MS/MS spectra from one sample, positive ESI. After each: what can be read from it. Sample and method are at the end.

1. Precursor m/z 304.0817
168.029 100 C7H6NO4+
140.034 21 C6H6NO3+
169.013 20 C7H5O5+
304.082 10 C15H14NO6+ (precursor)
286.070 9
95.013 3
112.040 2
258.048 2
126.092 2
142.050 1
286.042 1
287.052 1
68.998 1
188.042 1
Annotation?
Likely formula C15H13NO6 ([M+H]+, ion C15H14NO6+). Confidence 0.97. Collision energy 27.5.

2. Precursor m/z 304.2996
91.055 100 C7H7+
304.299 78 C21H38N+ (precursor)
58.066 33 C3H8N+
212.237 22 C14H30N+ (loss of C7H8)
92.058 2
65.039 2
Identity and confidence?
[M]+ of C21H38N: Benzododecinium, CCCCCCCCCCCC[N+](C)(C)Cc1ccccc1, or an isomer much like it. Class: Benzene and substituted derivatives. Confidence 0.97. Collision energy 27.5.
Candidates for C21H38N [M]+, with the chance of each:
Benzododecinium, CCCCCCCCCCCC[N+](C)(C)Cc1ccccc1, p=0.97
other, p=0.03

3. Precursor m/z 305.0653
241.049 100 C14H9O4+ (loss of CH2O2 + H2O)
305.065 95 C15H13O7+ (precursor)
259.060 47 C14H11O5+ (loss of CH2O2)
225.054 34 C14H9O3+ (loss of CH4O4)
215.070 33 C13H11O3+ (loss of C2H2O4)
213.054 33 C13H9O3+ (loss of C2H4O4)
197.060 26 C13H9O2+
105.034 22 C7H5O+
287.055 22 C15H11O6+ (loss of H2O)
157.013 16 C6H5O5+
139.002 16
243.065 15 C14H11O4+ (loss of CH2O3)
71.013 13 C3H3O2+
67.019 12 C4H3O+
What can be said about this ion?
Ion formula C15H13O7+; adduct and structure open. Confidence 1.00. Collision energy 27.5.

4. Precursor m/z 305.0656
169.013 100 C7H5O5+
305.065 36 C15H13O7+ (precursor)
163.039 20 C9H7O3+
187.024 5 C7H7O6+
287.055 5 C15H11O6+ (loss of H2O)
135.044 5 C8H7O2+
145.028 4 C9H5O2+
123.008 4
117.034 3 C8H5O+
68.998 3 C3HO2+
123.044 2 C7H7O2+
95.013 2
113.024 2 C5H5O3+
85.029 2
Which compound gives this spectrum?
Level 3: related to the [M+H]+ ion of butein, O=C(C=Cc1ccc(O)c(O)c1)c1ccc(O)cc1O, with +O2 (+31.9898 Da). So [M+H]+ of C15H12O7. Likely change: two more oxygens. Treat the relationship as a lead only. Collision energy 27.5.

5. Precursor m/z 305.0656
169.013 100 C7H5O5+
305.065 6 C15H13O7+ (precursor)
287.055 6 C15H11O6+ (loss of H2O)
123.008 3
170.017 2
95.013 2
85.029 1
113.024 1
241.049 1
Which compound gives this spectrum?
Likely formula C15H12O7 ([M+H]+, ion C15H13O7+). Confidence 0.95. Collision energy 27.5.

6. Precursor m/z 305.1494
136.076 100 C8H10NO+
164.070 74 C9H10NO2+
152.070 19 C8H10NO2+
182.081 15 C9H12NO3+
124.076 9 C7H10NO+
91.055 4 C7H7+
170.081 4 C8H12NO3+
287.139 3
93.070 3
122.060 3
95.050 2
108.081 2
137.079 2
81.070 2
What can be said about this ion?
Ion formula C16H21N2O4+; adduct and structure open. Class: Pyridines and derivatives. Confidence 1.00. Collision energy 27.5.

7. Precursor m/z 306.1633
57.071 100 C4H9+ (piece *C(C)(C)C)
106.065 57 C7H8N+
201.105 56 C9H17N2OS+
116.053 42 C5H10NS+
86.061 15 C4H8NO+
145.043 11 C5H9N2OS+
59.991 10 CH2NS+
306.163 5 C16H24N3OS+ (precursor)
208.054 5 C9H10N3OS+ (loss of C7H14)
102.038 3 C4H8NS+
250.102 3 C12H16N3OS+ (piece *N=C1SCN(c2ccccc2)C(=O)N1C(C)C)
85.077 2 C4H9N2+
202.108 2
107.069 1
Annotation?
Putatively buprofezin (C16H23N3OS, [M+H]+): CC(C)N1C(=O)N(c2ccccc2)CSC1=NC(C)(C)C Stereochemistry is not determined. Collision energy 27.5.

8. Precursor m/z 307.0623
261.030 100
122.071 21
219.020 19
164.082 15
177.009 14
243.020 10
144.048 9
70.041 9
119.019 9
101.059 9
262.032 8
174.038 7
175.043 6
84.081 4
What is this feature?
No confident match or formula. Collision energy 27.5.

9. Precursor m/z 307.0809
131.049 100 C9H7O+
157.013 83 C6H5O5+
105.070 71 C8H9+
243.065 66 C14H11O4+ (loss of CH2O2 + H2O)
271.060 45 C15H11O5+ (loss of 2 H2O)
185.008 38 C7H5O6+
71.013 31 C3H3O2+
166.997 30
139.002 26
289.070 22
103.055 21 C8H7+
203.019 13 C7H7O7+
68.998 10 C3HO2+
225.054 9 C14H9O3+ (loss of CH6O4)
Which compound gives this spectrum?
Ion formula C15H15O7+; adduct and structure open. Confidence 0.96. Collision energy 27.5.

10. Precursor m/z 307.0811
163.039 100 C9H7O3+
131.049 68 C9H7O+
81.034 65 C5H5O+
307.081 48 C15H15O7+ (precursor)
105.070 45 C8H9+
157.013 44 C6H5O5+
243.065 43 C14H11O4+ (loss of CH2O2 + H2O)
271.060 28 C15H11O5+ (loss of 2 H2O)
71.014 23 C3H3O2+
135.044 21 C8H7O2+
185.008 19 C7H5O6+
103.054 18 C8H7+
126.092 18
109.029 17 C6H5O2+
What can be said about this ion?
Level 4: C15H15O7+. Collision energy 27.5.

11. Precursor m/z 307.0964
203.034 100 C11H7O4+
307.096 80 C19H15O4+ (precursor)
131.049 35 C9H7O+
103.055 24 C8H7+
91.055 12 C7H7+
175.039 11 C10H7O3+
147.044 9 C9H7O2+
119.049 5 C8H7O+
137.060 5 C8H9O2+
79.055 4
107.049 4
105.034 3
204.037 3
221.044 3
What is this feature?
Likely formula C19H14O4 ([M+H]+, ion C19H15O4+). Confidence 0.98. Collision energy 27.5.
Candidates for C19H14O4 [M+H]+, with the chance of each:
Cc1cc(=O)oc2c3c(ccc12)OC(c1ccccc1)CC3=O, p=0.31
other, p=0.69

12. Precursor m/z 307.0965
203.034 100 C11H7O4+
307.096 88 C19H15O4+ (precursor)
131.049 37 C9H7O+
103.055 24 C8H7+
91.055 13 C7H7+
175.039 10 C10H7O3+
147.044 10 C9H7O2+
137.060 9 C8H9O2+
119.049 5 C8H7O+
79.055 4 C6H7+
107.049 4 C7H7O+
105.034 3
138.063 3
221.044 3
Annotation?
Likely formula C19H14O4 ([M+H]+, ion C19H15O4+). Confidence 0.98. Collision energy 27.5.
Candidates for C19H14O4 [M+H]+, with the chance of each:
Cc1cc(=O)oc2c3c(ccc12)OC(c1ccccc1)CC3=O, p=0.31
other, p=0.69

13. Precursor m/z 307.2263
70.041 100
79.055 18 C6H7+
107.086 14 C8H11+
55.055 13 C4H7+
67.055 12 C5H7+
275.200 12
81.070 12 C6H9+
149.096 12 C10H13O+
93.070 11 C7H9+
125.096 11 C8H13O+
97.101 10 C7H13+
203.127 10
105.070 8 C8H9+
91.055 8 C7H7+
Best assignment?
Ion formula C19H31O3+; adduct and structure open. Confidence 1.00. Collision energy 27.5.

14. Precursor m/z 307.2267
70.041 100
79.055 31 C6H7+
149.096 23 C10H13O+
67.055 22 C5H7+
55.055 21 C4H7+
81.071 20 C6H9+
107.086 20 C8H11+
125.096 17 C8H13O+
275.201 17 C18H27O2+ (loss of CH4O)
97.102 16 C7H13+
203.128 16
93.070 15 C7H9+
105.070 13 C8H9+
91.055 12 C7H7+
Which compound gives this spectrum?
Ion formula C19H31O3+; adduct and structure open. Confidence 1.00. Collision energy 27.5.

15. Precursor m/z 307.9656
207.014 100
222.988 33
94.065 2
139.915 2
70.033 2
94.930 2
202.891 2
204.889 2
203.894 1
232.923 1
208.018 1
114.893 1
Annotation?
Not annotated. Collision energy 27.5.

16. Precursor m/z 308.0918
204.029 100 C10H6NO4+
176.034 45 C9H6NO3+
308.091 18 C18H14NO4+ (precursor)
148.039 12 C8H6NO2+
205.013 4
92.050 4
108.045 3
205.033 3
177.018 2
160.040 2
69.074 2
91.055 2
65.039 1
105.034 1
Best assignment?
Ion formula C18H14NO4+; adduct and structure open. Confidence 0.94. Collision energy 27.5.

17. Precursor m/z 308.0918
204.029 100 C10H6NO4+
176.034 45 C9H6NO3+
308.091 18 C18H14NO4+ (precursor)
148.039 12 C8H6NO2+
92.050 5 C6H6N+
108.045 4
205.033 3
205.013 3
120.044 2
160.039 1
65.039 1
91.055 1
222.041 1
177.018 1
What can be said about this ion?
Ion formula C18H14NO4+; adduct and structure open. Confidence 0.94. Collision energy 27.5.

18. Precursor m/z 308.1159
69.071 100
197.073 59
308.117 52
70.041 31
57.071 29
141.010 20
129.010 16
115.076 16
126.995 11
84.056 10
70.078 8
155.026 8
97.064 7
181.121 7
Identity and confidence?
Not annotated. Collision energy 27.5.

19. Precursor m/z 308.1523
70.041 100
308.152 51 C16H23ClN3O+ (precursor)
125.015 35 C7H6Cl+ chlorobenzyl
151.031 16 C9H8Cl+
57.071 9 C4H9+ (piece *C(C)(C)C)
59.050 7 C3H7O+
165.046 4
116.062 4
139.031 4 C8H8Cl+ (piece *CCc1ccc(Cl)cc1)
115.054 3 C9H7+
83.086 3
55.055 2
69.071 2
81.071 1
What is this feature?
Level 2: Tebuconazole | C16H22ClN3O | [M+H]+ | CC(C)(C)C(O)(CCc1ccc(Cl)cc1)Cn1cncn1. Compound class: Benzenoids > Benzene and substituted derivatives. Collision energy 27.5.

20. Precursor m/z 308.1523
70.041 100
308.152 31 C16H23ClN3O+ (precursor)
125.015 6 C7H6Cl+ chlorobenzyl
151.031 3
177.018 2
205.012 2
195.029 2
57.071 1
223.024 1
167.035 1
What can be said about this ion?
C16H22ClN3O, seen as [M+H]+; assigned to Tebuconazole, CC(C)(C)C(O)(CCc1ccc(Cl)cc1)Cn1cncn1. Class: Benzene and substituted derivatives. Confidence 1.00. Collision energy 27.5.
Candidates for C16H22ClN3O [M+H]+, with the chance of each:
Tebuconazole, CC(C)(C)C(O)(CCc1ccc(Cl)cc1)Cn1cncn1, p=1.00
other, p=0.00

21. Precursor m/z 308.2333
100.076 100 C5H10NO+
84.081 87 C5H10N+
308.233 85 C17H30N3O2+ (precursor)
112.112 60 C7H14N+
140.107 57 C8H14NO+
129.139 38 C7H17N2+
169.134 20 C9H17N2O+
180.102 20 C10H14NO2+
127.123 11 C7H15N2+
155.118 10 C8H15N2O+
262.032 10
58.066 10 C3H8N+
266.223 9 C15H28N3O+ (loss of C2H2O)
122.097 8 C8H12N+
Identity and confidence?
Tentative composition C17H30N3O2+. Confidence 0.77. Collision energy 27.5.

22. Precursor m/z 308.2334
100.076 100 C5H10NO+
308.233 80 C17H30N3O2+ (precursor)
84.081 79 C5H10N+
140.107 59 C8H14NO+
112.112 58 C7H14N+
129.139 42 C7H17N2+
169.134 22 C9H17N2O+
262.032 20
180.102 19 C10H14NO2+
127.123 11 C7H15N2+
155.118 10 C8H15N2O+
58.066 9 C3H8N+
263.029 9
122.097 8 C8H12N+
What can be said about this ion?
Tentative composition C17H30N3O2+. Confidence 0.77. Collision energy 27.5.

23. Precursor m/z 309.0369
188.979 100
309.037 55 C15H10NaO6+ (precursor)
206.990 28 C7H4NaO6+
59.050 12
99.081 8
181.014 7 C8H5O5+
93.070 7
281.045 7
79.055 7
291.196 6
70.041 5
163.039 5 C9H7O3+
69.071 5
81.070 5
Annotation?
Ion formula C15H10NaO6+; adduct and structure open. Class: Cinnamic acids and derivatives. Confidence 0.98. Collision energy 27.5.

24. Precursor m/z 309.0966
163.039 100 C9H7O3+
135.044 21 C8H7O2+
145.028 13 C9H5O2+
117.034 10 C8H5O+
89.039 7 C7H5+
309.096 4 C15H17O7+ (precursor)
83.050 4
69.034 2
107.050 2
164.042 2
111.044 2
85.029 2
79.055 1
291.087 1
Best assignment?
Ion formula C15H17O7+; adduct and structure open. Confidence 1.00. Collision energy 27.5.

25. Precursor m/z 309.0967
163.039 100 C9H7O3+
135.044 22 C8H7O2+
145.028 17 C9H5O2+
117.034 11 C8H5O+
89.039 8 C7H5+
100.076 6
83.050 5 C5H7O+
107.049 4
70.066 3
164.042 3
69.034 2
111.044 2
194.154 2
309.100 2 C15H17O7+ (precursor)
What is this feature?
Ion formula C15H17O7+; adduct and structure open. Confidence 1.00. Collision energy 27.5.

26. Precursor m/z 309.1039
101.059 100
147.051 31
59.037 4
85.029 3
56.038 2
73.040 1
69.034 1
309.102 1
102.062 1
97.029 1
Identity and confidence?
Unassigned. Collision energy 27.5.

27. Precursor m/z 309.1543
85.029 100 C4H5O2+
164.093 26
97.029 21 C5H5O2+
69.034 20 C4H5O+
145.049 19 C6H9O4+
127.039 18 C6H7O3+
83.086 18 C6H11+
101.096 11 C6H13O+
81.034 9 C5H5O+
55.055 9 C4H7+
61.029 9 C2H5O2+
109.029 8 C6H5O2+
57.034 8 C3H5O+
95.050 6 C6H7O+
Identity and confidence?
Likely formula C13H24O8 ([M+H]+, ion C13H25O8+). Class: Fatty Acyls. Confidence 0.96. Collision energy 27.5.

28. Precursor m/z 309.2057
70.041 100
81.071 60 C6H9+
109.101 50 C8H13+
133.101 50 C10H13+
107.086 42 C8H11+
67.055 40 C5H7+
105.070 39 C8H9+
95.086 34 C7H11+
93.070 33 C7H9+
91.055 28 C7H7+
119.086 28 C9H11+
79.055 26 C6H7+
151.112 25 C10H15O+
145.101 23 C11H13+
What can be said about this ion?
Ion formula C18H29O4+; adduct and structure open. Confidence 0.98. Collision energy 27.5.

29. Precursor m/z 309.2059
113.060 100 C6H9O2+
291.195 52 C18H27O3+ (loss of H2O)
67.055 45 C5H7+
109.065 45 C7H9O+
95.050 41 C6H7O+
81.071 40 C6H9+
79.055 39 C6H7+
57.034 33 C3H5O+
135.081 31 C9H11O+
93.070 28 C7H9+
95.086 27 C7H11+
85.065 26 C5H9O+
91.055 24 C7H7+
105.070 19 C8H9+
What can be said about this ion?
Ion formula C18H29O4+; adduct and structure open. Confidence 0.97. Collision energy 27.5.
Candidates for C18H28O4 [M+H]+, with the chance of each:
9-L1-PhytoP (LMFA02030005), CCC1=C(C=CC(O)CCCCCCCC(=O)O)CCC1=O, p=0.11
other, p=0.89

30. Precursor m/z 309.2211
70.041 100
121.101 21 C9H13+
105.070 21 C8H9+
93.070 16 C7H9+
81.070 15 C6H9+
95.050 15 C6H7O+
309.219 14 C22H29O+ (precursor)
119.086 12 C9H11+
107.086 11 C8H11+
67.055 10 C5H7+
91.055 10 C7H7+
55.055 10 C4H7+
131.085 10 C10H11+
157.101 9 C12H13+
Which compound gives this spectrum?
Ion formula C22H29O+; adduct and structure open. Confidence 0.97. Collision energy 27.5.
Candidates, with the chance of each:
CC(C=CC=C(C)C=CC1C(C)=CC(O)CC1(C)C)=CC=CC=O as [M+H-H2O]+, p=0.19
CC(C=CC=C(C)C=CC=CC1=C(C)C=CCC1(C)C)=CC=O as [M+H]+, p=0.11
2,6,11,15-tetramethyloctadeca-2,4,6,8,10,12,14,16-octaenal, CC=CC(C)=CC=CC(C)=CC=CC=C(C)C=CC=C(C)C=O as [M+H]+, p=0.04
other, p=0.66

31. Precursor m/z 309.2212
70.041 100
309.219 27 C22H29O+ (precursor)
105.070 19 C8H9+
93.070 16 C7H9+
121.101 16 C9H13+
119.086 15 C9H11+
145.101 13 C11H13+
95.050 12 C6H7O+
81.071 11 C6H9+
95.086 11 C7H11+
133.101 11 C10H13+
107.086 11 C8H11+
71.044 9
131.086 9 C10H11+
What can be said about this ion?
Ion formula C22H29O+; adduct and structure open. Confidence 0.97. Collision energy 27.5.
Candidates, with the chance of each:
CC(C=CC=C(C)C=CC1C(C)=CC(O)CC1(C)C)=CC=CC=O as [M+H-H2O]+, p=0.19
CC(C=CC=C(C)C=CC=CC1=C(C)C=CCC1(C)C)=CC=O as [M+H]+, p=0.11
2,6,11,15-tetramethyloctadeca-2,4,6,8,10,12,14,16-octaenal, CC=CC(C)=CC=CC(C)=CC=CC=C(C)C=CC=C(C)C=O as [M+H]+, p=0.04
other, p=0.66

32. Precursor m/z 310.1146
136.062 100 C5H6N5+
181.049 38 C9H9O4+
69.034 5 C4H5O+
310.114 4 C12H16N5O5+ (precursor)
294.144 4
175.060 4
97.029 3
114.103 3
252.123 3
251.138 2
72.081 2
85.029 2
115.039 2
115.087 2
Best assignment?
Likely formula C12H15N5O5 ([M+H]+, ion C12H16N5O5+). Confidence 0.93. Collision energy 27.5.
Candidates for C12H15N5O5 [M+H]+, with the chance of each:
CC(=O)OC1C(O)C(CO)OC1n1cnc2c(N)ncnc21, p=0.09
CC(=O)OC1C(CO)OC(n2cnc3c(N)ncnc32)C1O, p=0.08
other, p=0.83

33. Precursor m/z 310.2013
72.082 100 C4H10N+
151.112 51 C10H15O+
118.086 37 C5H12NO2+
264.196 24 C16H26NO2+ (loss of CH2O2)
133.101 22 C10H13+
105.070 17 C8H9+
93.070 16 C7H9+
310.201 16 C17H28NO4+ (precursor)
147.117 15 C11H15+
91.055 13 C7H7+
69.071 12 C5H9+
55.055 11 C4H7+
109.065 11 C7H9O+
81.071 10 C6H9+
Annotation?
Likely formula C17H27NO4 ([M+H]+, ion C17H28NO4+). Confidence 0.98. Collision energy 27.5.
Candidates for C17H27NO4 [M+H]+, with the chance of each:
CCC=CCC1C(=O)CCC1CC(=O)NC(C(=O)O)C(C)C (in silico), p=0.14
other, p=0.86

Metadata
Organism listed for the study: Scutellaria barbata
Instrument: Q Exactive
Title: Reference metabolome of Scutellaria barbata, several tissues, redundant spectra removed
